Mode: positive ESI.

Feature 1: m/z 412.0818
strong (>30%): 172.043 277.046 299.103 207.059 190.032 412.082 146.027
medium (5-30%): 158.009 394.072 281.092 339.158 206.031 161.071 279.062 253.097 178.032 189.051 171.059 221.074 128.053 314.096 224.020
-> Assigned ions: 277.046 C13H13N2OS2+, 207.059 C10H11N2OS+, 190.032 C10H8NOS+, 172.043 C7H10NO2S+. Likely formula C17H21N3O3S3 ([M+H]+, ion C17H22N3O3S3+). Class: Carboxylic acids and derivatives. It comes off at 5.6 min.
Possible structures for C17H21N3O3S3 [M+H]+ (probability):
  5% CN1C(C(=O)O)CSC1C1CSC(C2CSC(c3ccccc3O)=N2)N1 (in silico)
  5% CC1(C(=O)O)CSC(C2CSC(C3CSC(c4ccccc4O)=N3)N2)N1 (in silico)
  90% other

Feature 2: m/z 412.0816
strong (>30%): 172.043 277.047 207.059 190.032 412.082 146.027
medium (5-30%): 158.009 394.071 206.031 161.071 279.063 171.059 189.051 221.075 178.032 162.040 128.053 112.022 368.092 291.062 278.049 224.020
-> Peaks explained: 277.047 C13H13N2OS2+, 207.059 C10H11N2OS+, 172.043 C7H10NO2S+. Likely formula C17H21N3O3S3 ([M+H]+, ion C17H22N3O3S3+). Class: Carboxylic acids and derivatives. It comes off at 5.8 min.
Possible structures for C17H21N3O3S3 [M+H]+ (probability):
  5% CN1C(C(=O)O)CSC1C1CSC(C2CSC(c3ccccc3O)=N2)N1 (in silico)
  5% CC1(C(=O)O)CSC(C2CSC(C3CSC(c4ccccc4O)=N3)N2)N1 (in silico)
  90% other

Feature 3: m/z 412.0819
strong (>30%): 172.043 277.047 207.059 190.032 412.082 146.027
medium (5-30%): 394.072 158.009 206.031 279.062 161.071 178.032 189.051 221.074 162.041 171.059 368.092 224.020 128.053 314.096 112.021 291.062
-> Main product ions: 277.047 C13H13N2OS2+, 172.043 C7H10NO2S+. Likely formula C17H21N3O3S3 ([M+H]+, ion C17H22N3O3S3+). Class: Carboxylic acids and derivatives. It comes off at 5.7 min.
Possible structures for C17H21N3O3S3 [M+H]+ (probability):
  5% CN1C(C(=O)O)CSC1C1CSC(C2CSC(c3ccccc3O)=N2)N1 (in silico)
  5% CC1(C(=O)O)CSC(C2CSC(C3CSC(c4ccccc4O)=N3)N2)N1 (in silico)
  90% other

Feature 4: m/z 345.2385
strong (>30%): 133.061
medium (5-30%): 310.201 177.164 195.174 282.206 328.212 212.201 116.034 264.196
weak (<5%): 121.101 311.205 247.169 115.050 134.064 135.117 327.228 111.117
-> Main product ions: 310.201 C17H28NO4+, 177.164 C13H21+, 133.061 C4H9N2O3+. Likely formula C17H32N2O5 ([M+H]+, ion C17H33N2O5+). Class: Carboxylic acids and derivatives. It comes off at 5.7 min.

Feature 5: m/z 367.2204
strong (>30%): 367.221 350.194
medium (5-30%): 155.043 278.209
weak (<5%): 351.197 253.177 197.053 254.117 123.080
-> Fragments: 350.194 C17H29NNaO5+, 278.209 C15H29NNaO2+, 253.177 C13H26NaO3+, 155.043 C4H8N2NaO3+. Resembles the [M+Na]+ spectrum of 3-hydroxylauroyl asparagine (CCCCCCCCCC(O)CC(=O)NC(CC(N)=O)C(=O)O, m/z 353.2047); the precursor differs by +CH2. Formula C17H32N2O5, [M+Na]+. Likely change: one more CH2 (methylated form or homolog). It comes off at 5.7 min.

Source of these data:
Sample origin: Brevibacillus sp. BC25
Instrument: Q Exactive
Sample: extract: methanol-water (1:1); material: culture supernatant; strain: Brevibacillus sp. BC25; method: C18 reverse phase, positive mode, Q Exactive; medium: R2A
Study: Populus trees 153 microbial isolates
Keywords: Populus tree, Plant-microbiome
